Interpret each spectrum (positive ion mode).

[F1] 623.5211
321.240/1.00 [C18H34NaO3+]
323.255/0.84 [C18H36NaO3+]
322.243/0.29
324.258/0.14
323.217/0.12 [C17H32NaO4+]
163.160/0.05
108.967/0.05
192.057/0.05
325.177/0.05
378.308/0.05
Call: The ion is C36H72NaO6+. Retention time: 461 s.

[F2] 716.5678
264.270/1.00 [C18H34N+]
184.074/0.53
518.494/0.46
265.271/0.32
536.505/0.29
252.268/0.23 [C17H34N+]
698.559/0.21
519.498/0.20
282.280/0.17 [C18H36NO+]
506.492/0.15 [C33H64NO2+]
Call: C40H77NO9, [M+H]+: HexCer 34:1;O3 or an isomer (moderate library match). Retention time: 649 s.

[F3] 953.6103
488.297/1.00
489.301/0.21
467.321/0.11
466.322/0.10
431.289/0.09
430.295/0.06
413.287/0.06
449.324/0.06
414.301/0.06 [C26H40NO3+]
468.324/0.05
Call: The ion is C52H86N2NaO12+. Class: Steroids and steroid derivatives. Retention time: 302 s.

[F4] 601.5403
247.242/1.00 [C18H31+]
283.263/0.90 [C18H35O2+]
299.259/0.76 [C18H35O3+]
301.141/0.67
265.251/0.63 [C18H33O+]
321.238/0.43
181.162/0.30
109.099/0.28
163.148/0.26 [C12H19+]
284.269/0.26
Call: The ion is C36H73O6+. Retention time: 460 s.

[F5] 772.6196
184.072/1.00
494.560/0.19
185.077/0.15
772.627/0.14 [C44H87NO7P+ (precursor)]
631.567/0.10 [C41H75O4+]
164.012/0.09
633.570/0.09
274.190/0.08
711.517/0.08
266.172/0.07
Call: The ion is C44H87NO7P+. Class: Glycerophospholipids. Retention time: 693 s.

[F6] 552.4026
411.382/1.00 [C26H51O3+]
412.382/0.17
550.629/0.17
311.298/0.14
230.150/0.11
293.164/0.10
101.071/0.10
255.232/0.09 [C16H31O2+]
463.351/0.09 [C25H52O5P+ (C3H7NO2 lost)]
258.286/0.09
Call: Tentative composition C28H59NO7P+. Class: Glycerophospholipids. Retention time: 554 s.

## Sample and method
Species named by the depositors: Pseudomonas aeruginosa group
Instrument: maXis
Study design: Sputum samples from people with cystic fibrosis, healthy controls and a control group were grown in artificial media mimicking the CF lung at different pH values. The design tests how medium pH affects the metabolome of the resulting cultures. Raw sputum samples are also included.
Health: cystic fibrosis
Material: sputum culture in artificial CF medium
Setting: pH 7
Title: WinCF pH Experiments
Tags: cystic fibrosis
